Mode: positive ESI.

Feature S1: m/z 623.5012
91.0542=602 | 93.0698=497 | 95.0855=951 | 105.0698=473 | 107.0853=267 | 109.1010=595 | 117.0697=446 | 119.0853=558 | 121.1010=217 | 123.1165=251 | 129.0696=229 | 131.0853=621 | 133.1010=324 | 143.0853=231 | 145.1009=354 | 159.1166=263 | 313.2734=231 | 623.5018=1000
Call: Likely formula C41H68O5 ([M+H-H2O]+, ion C41H67O4+). Estimated probability 0.96. tR 2564 s.
Peak formulas, by exact mass: m/z 623.5018 C41H67O4+ (precursor); m/z 313.2734 C19H37O3+; m/z 159.1166 C12H15+; m/z 145.1009 C11H13+; m/z 143.0853 C11H11+; m/z 133.1010 C10H13+; m/z 131.0853 C10H11+; m/z 129.0696 C10H9+; m/z 123.1165 C9H15+; m/z 121.1010 C9H13+; m/z 119.0853 C9H11+; m/z 117.0697 C9H9+; m/z 109.1010 C8H13+; m/z 107.0853 C8H11+; m/z 105.0698 C8H9+; m/z 95.0855 C7H11+; m/z 93.0698 C7H9+; m/z 91.0542 C7H7+

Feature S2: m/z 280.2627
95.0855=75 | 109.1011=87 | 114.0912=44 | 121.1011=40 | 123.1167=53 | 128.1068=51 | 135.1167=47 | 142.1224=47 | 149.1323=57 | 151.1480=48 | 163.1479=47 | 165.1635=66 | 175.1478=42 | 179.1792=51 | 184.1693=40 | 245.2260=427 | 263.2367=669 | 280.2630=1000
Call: Composition C18H34NO+; not identified further. Class: Fatty Acyls. Estimated probability 1.00. tR 2530 s.
Peak formulas, by exact mass: m/z 280.2630 C18H34NO+ (precursor); m/z 263.2367 C18H31O+ loss of NH3; m/z 245.2260 C18H29+ loss of H2O + NH3; m/z 184.1693 C11H22NO+ loss of C7H12; m/z 179.1792 C13H23+; m/z 165.1635 C12H21+; m/z 163.1479 C12H19+; m/z 151.1480 C11H19+; m/z 149.1323 C11H17+; m/z 142.1224 C8H16NO+; m/z 135.1167 C10H15+; m/z 128.1068 C7H14NO+; m/z 123.1167 C9H15+; m/z 121.1011 C9H13+; m/z 114.0912 C6H12NO+; m/z 109.1011 C8H13+; m/z 95.0855 C7H11+

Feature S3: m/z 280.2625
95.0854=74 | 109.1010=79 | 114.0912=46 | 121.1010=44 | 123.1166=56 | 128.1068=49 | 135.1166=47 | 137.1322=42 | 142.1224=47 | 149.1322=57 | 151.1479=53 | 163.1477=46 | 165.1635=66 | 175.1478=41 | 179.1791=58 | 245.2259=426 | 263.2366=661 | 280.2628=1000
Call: Composition C18H34NO+; not identified further. Class: Fatty Acyls. Estimated probability 1.00. tR 2595 s.
Peak formulas, by exact mass: m/z 280.2628 C18H34NO+ (precursor); m/z 263.2366 C18H31O+ loss of NH3; m/z 245.2259 C18H29+ loss of H2O + NH3; m/z 179.1791 C13H23+; m/z 165.1635 C12H21+; m/z 163.1477 C12H19+; m/z 151.1479 C11H19+; m/z 149.1322 C11H17+; m/z 142.1224 C8H16NO+; m/z 137.1322 C10H17+; m/z 135.1166 C10H15+; m/z 128.1068 C7H14NO+; m/z 123.1166 C9H15+; m/z 121.1010 C9H13+; m/z 114.0912 C6H12NO+; m/z 109.1010 C8H13+; m/z 95.0854 C7H11+

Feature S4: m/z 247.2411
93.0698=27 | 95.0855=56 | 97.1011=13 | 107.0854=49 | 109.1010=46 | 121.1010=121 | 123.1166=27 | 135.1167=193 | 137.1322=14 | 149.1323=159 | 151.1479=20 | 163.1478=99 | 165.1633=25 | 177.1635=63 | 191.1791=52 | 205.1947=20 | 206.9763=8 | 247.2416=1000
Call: Composition C18H31+; not identified further. Estimated probability 1.00. tR 2512 s.
Peak formulas, by exact mass: m/z 247.2416 C18H31+ (precursor); m/z 205.1947 C15H25+ loss of C3H6; m/z 191.1791 C14H23+ loss of C4H8; m/z 177.1635 C13H21+ loss of C5H10; m/z 165.1633 C12H21+ loss of C6H10; m/z 163.1478 C12H19+ loss of C6H12; m/z 151.1479 C11H19+ loss of C7H12; m/z 149.1323 C11H17+ loss of C7H14; m/z 137.1322 C10H17+; m/z 135.1167 C10H15+; m/z 123.1166 C9H15+; m/z 121.1010 C9H13+; m/z 109.1010 C8H13+; m/z 107.0854 C8H11+; m/z 97.1011 C7H13+; m/z 95.0855 C7H11+; m/z 93.0698 C7H9+

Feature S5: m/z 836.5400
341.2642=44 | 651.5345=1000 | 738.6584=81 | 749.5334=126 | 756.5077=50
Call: Level 3: PS 40:6 | C46H78NO10P | [M+H]+. tR 2533 s.
Peak formulas, by exact mass: m/z 651.5345 C43H71O4+

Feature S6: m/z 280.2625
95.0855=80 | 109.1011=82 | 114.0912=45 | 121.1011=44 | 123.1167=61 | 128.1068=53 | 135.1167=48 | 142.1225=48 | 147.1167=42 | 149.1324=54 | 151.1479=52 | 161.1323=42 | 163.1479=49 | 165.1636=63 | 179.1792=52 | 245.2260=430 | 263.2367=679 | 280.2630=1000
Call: Composition C18H34NO+; not identified further. Estimated probability 1.00. tR 2783 s.
Peak formulas, by exact mass: m/z 280.2630 C18H34NO+ (precursor); m/z 263.2367 C18H31O+ loss of NH3; m/z 245.2260 C18H29+ loss of H2O + NH3; m/z 179.1792 C13H23+; m/z 165.1636 C12H21+; m/z 163.1479 C12H19+; m/z 151.1479 C11H19+; m/z 149.1324 C11H17+; m/z 147.1167 C11H15+; m/z 142.1225 C8H16NO+; m/z 135.1167 C10H15+; m/z 128.1068 C7H14NO+; m/z 123.1167 C9H15+; m/z 121.1011 C9H13+; m/z 114.0912 C6H12NO+; m/z 109.1011 C8H13+; m/z 95.0855 C7H11+

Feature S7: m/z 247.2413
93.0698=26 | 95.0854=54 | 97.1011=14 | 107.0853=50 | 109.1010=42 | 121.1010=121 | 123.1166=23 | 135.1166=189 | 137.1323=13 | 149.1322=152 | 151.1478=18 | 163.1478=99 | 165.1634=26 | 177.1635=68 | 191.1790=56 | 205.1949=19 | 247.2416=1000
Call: Composition C18H31+; not identified further. Estimated probability 1.00. tR 2582 s.
Peak formulas, by exact mass: m/z 247.2416 C18H31+ (precursor); m/z 205.1949 C15H25+ loss of C3H6; m/z 191.1790 C14H23+ loss of C4H8; m/z 177.1635 C13H21+ loss of C5H10; m/z 165.1634 C12H21+ loss of C6H10; m/z 163.1478 C12H19+ loss of C6H12; m/z 151.1478 C11H19+ loss of C7H12; m/z 149.1322 C11H17+ loss of C7H14; m/z 137.1323 C10H17+; m/z 135.1166 C10H15+; m/z 123.1166 C9H15+; m/z 121.1010 C9H13+; m/z 109.1010 C8H13+; m/z 107.0853 C8H11+; m/z 97.1011 C7H13+; m/z 95.0854 C7H11+; m/z 93.0698 C7H9+

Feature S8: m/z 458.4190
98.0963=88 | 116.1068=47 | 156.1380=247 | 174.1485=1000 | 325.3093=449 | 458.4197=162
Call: Likely formula C27H55NO4 ([M+H]+, ion C27H56NO4+). Estimated probability 0.94. tR 2583 s.
Possible structures for C27H55NO4 [M+H]+ (probability): CCCCCCCCCCCCCCCCCC(=O)OC(C)CN(CC(C)O)CC(C)O (in silico) 0.10; something else 0.90
Peak formulas, by exact mass: m/z 458.4197 C27H56NO4+ (precursor); m/z 325.3093 C21H41O2+; m/z 174.1485 C9H20NO2+; m/z 156.1380 C9H18NO+; m/z 116.1068 C6H14NO+; m/z 98.0963 C6H12N+

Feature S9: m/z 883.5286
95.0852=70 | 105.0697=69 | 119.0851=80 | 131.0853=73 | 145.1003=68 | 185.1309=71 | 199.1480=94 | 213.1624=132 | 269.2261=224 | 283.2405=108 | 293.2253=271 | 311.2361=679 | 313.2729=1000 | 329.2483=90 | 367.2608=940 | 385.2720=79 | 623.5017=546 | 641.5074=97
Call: [M+H]+ of PI 38:6, C47H79O13P. Estimated probability 0.94. tR 2604 s.
Peak formulas, by exact mass: m/z 641.5074 C41H70O3P+; m/z 367.2608 C18H40O5P+; m/z 329.2483 C22H33O2+; m/z 313.2729 C19H37O3+; m/z 311.2361 C22H31O+; m/z 293.2253 C22H29+; m/z 283.2405 C21H31+; m/z 269.2261 C20H29+; m/z 199.1480 C15H19+; m/z 145.1003 C11H13+; m/z 131.0853 C10H11+; m/z 119.0851 C9H11+; m/z 105.0697 C8H9+; m/z 95.0852 C7H11+

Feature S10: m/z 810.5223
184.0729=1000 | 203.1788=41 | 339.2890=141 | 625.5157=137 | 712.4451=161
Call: Likely formula C44H76NO10P ([M+H]+, ion C44H77NO10P+). Class: Glycerophospholipids. Estimated probability 0.93. tR 2776 s.
Peak formulas, by exact mass: m/z 712.4451 C42H65O7P+•; m/z 339.2890 C21H39O3+; m/z 203.1788 C15H23+; m/z 184.0729 C5H15NO4P+

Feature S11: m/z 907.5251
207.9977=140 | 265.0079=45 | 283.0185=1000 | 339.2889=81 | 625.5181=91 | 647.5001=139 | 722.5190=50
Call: Likely formula C47H81O13P ([M+Na]+, ion C47H81NaO13P+). Estimated probability 0.97. tR 2702 s.
Peak formulas, by exact mass: m/z 339.2889 C21H39O3+; m/z 283.0185 C6H13NaO9P+; m/z 265.0079 C6H11NaO8P+

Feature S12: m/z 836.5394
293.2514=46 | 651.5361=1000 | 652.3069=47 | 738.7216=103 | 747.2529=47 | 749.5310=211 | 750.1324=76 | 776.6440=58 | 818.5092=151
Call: [M+H]+ of PS 40:6, C46H78NO10P (rule-based lipid annotation). tR 2598 s.
Peak formulas, by exact mass: m/z 818.5092 C46H75O10P+•; m/z 651.5361 C43H71O4+

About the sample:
Source: Mus musculus
MS platform: LTQ Orbitrap Velos
Preparation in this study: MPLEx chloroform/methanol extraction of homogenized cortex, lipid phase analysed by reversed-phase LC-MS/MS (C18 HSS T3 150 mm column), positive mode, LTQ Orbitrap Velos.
Sample: material: brain cortex; method: LC-MS/MS lipidomics, positive mode, C18 150 mm; strain: C57BL/6J; treatment: West Nile virus E218A mutant; extract: MPLEx chloroform/methanol, lipid phase; time: 4 days
Project: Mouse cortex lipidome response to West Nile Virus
